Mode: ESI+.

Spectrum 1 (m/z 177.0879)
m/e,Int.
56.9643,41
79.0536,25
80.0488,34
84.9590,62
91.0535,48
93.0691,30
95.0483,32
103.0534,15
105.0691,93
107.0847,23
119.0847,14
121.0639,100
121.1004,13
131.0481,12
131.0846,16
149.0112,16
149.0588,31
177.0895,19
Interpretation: Ion formula C9H14NaO2+; adduct and structure open. This ion alone may not settle the call. Estimated probability 0.93. Eluted at 12.2 min.
Assigned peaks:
79.0536 = C6H7+
91.0535 = C7H7+
93.0691 = C7H9+
95.0483 = C6H7O+
103.0534 = C8H7+
105.0691 = C8H9+
107.0847 = C8H11+
119.0847 = C9H11+
121.0639 = C8H9O+

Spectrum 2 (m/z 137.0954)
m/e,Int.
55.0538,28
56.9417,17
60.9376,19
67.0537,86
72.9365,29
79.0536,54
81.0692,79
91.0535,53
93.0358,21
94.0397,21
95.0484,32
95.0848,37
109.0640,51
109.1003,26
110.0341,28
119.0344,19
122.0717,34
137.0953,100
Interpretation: Ion formula C9H13O+; adduct and structure open. Estimated probability 1.00. Eluted at 12.2 min.
Assigned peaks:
55.0538 = C4H7+
67.0537 = C5H7+
79.0536 = C6H7+
81.0692 = C6H9+
91.0535 = C7H7+
94.0397 = C6H6O+•
95.0484 = C6H7O+
95.0848 = C7H11+
109.0640 = C7H9O+
109.1003 = C8H13+
122.0717 = C8H10O+•
137.0953 = C9H13O+ (precursor)

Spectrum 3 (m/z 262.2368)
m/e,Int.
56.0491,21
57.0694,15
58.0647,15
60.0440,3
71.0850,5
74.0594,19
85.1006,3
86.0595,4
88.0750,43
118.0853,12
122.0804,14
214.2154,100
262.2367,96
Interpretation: Ion formula C14H32NO3+; adduct and structure open. Estimated probability 0.98. Eluted at 12.3 min.
Assigned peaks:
56.0491 = C3H6N+
57.0694 = C4H9+
58.0647 = C3H8N+
71.0850 = C5H11+
74.0594 = C3H8NO+
88.0750 = C4H10NO+
118.0853 = C5H12NO2+
122.0804 = C4H12NO3+
214.2154 = C13H28NO+
262.2367 = C14H32NO3+ (precursor)

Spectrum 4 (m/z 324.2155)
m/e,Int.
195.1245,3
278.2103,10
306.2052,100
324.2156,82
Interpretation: Ion C18H30NO4+, likely [M+H]+ of C18H29NO4; structure open. Estimated probability 0.96. Eluted at 12.4 min.
Assigned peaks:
278.2103 = C17H28NO2+
306.2052 = C18H28NO3+
324.2156 = C18H30NO4+ (precursor)

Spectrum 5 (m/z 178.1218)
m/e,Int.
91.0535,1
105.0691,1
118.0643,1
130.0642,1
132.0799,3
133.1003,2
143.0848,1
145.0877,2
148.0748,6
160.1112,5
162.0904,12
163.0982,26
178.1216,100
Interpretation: Ion C11H16NO+, likely [M+H]+ of C11H15NO; structure open. Estimated probability 0.95. Eluted at 12.4 min.
Assigned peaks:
105.0691 = C8H9+
132.0799 = C9H10N+
133.1003 = C10H13+
143.0848 = C11H11+
148.0748 = C9H10NO+
160.1112 = C11H14N+
162.0904 = C10H12NO+
163.0982 = C10H13NO+•
178.1216 = C11H16NO+ (precursor)

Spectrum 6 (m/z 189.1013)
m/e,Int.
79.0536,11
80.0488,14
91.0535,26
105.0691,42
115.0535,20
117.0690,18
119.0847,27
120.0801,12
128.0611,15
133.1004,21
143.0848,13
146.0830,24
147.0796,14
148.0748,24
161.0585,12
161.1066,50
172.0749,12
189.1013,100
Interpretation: Ion formula probably C11H13N2O+. Estimated probability 0.89. Eluted at 12.4 min.
Assigned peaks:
79.0536 = C6H7+
80.0488 = C5H6N+
91.0535 = C7H7+
105.0691 = C8H9+
115.0535 = C9H7+
117.0690 = C9H9+
119.0847 = C9H11+
120.0801 = C8H10N+
128.0611 = C10H8+•
133.1004 = C10H13+
146.0830 = C9H10N2+•
147.0796 = C10H11O+
148.0748 = C9H10NO+
161.1066 = C10H13N2+
172.0749 = C11H10NO+
189.1013 = C11H13N2O+ (precursor)

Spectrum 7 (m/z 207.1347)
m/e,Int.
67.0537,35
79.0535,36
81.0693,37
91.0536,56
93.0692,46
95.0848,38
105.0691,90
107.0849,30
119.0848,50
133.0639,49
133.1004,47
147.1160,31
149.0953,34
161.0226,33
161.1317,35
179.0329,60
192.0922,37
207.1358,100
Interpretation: Ion formula C13H19O2+; adduct and structure open. Estimated probability 0.92. Eluted at 12.4 min.
Assigned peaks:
67.0537 = C5H7+
79.0535 = C6H7+
81.0693 = C6H9+
91.0536 = C7H7+
93.0692 = C7H9+
95.0848 = C7H11+
105.0691 = C8H9+
107.0849 = C8H11+
119.0848 = C9H11+
133.0639 = C9H9O+
133.1004 = C10H13+
147.1160 = C11H15+
149.0953 = C10H13O+
161.1317 = C12H17+
207.1358 = C13H19O2+ (precursor)

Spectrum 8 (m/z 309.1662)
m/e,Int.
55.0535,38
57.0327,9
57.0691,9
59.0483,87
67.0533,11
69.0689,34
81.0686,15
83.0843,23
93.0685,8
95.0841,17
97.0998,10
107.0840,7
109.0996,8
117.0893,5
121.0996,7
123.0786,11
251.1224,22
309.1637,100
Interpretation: Ion C15H26NaO5+, likely [M+Na]+ of C15H26O5; structure open. Estimated probability 0.95. Eluted at 12.4 min.
Assigned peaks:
55.0535 = C4H7+
57.0327 = C3H5O+
57.0691 = C4H9+
59.0483 = C3H7O+
67.0533 = C5H7+
69.0689 = C5H9+
81.0686 = C6H9+
83.0843 = C6H11+
93.0685 = C7H9+
95.0841 = C7H11+
97.0998 = C7H13+
107.0840 = C8H11+
109.0996 = C8H13+
117.0893 = C6H13O2+
121.0996 = C9H13+
123.0786 = C8H11O+
309.1637 = C15H26NaO5+ (precursor)

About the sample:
Instrument: Orbitrap Fusion Lumos
Method: C18 HSS T3, positive mode
Run type: blank
Project: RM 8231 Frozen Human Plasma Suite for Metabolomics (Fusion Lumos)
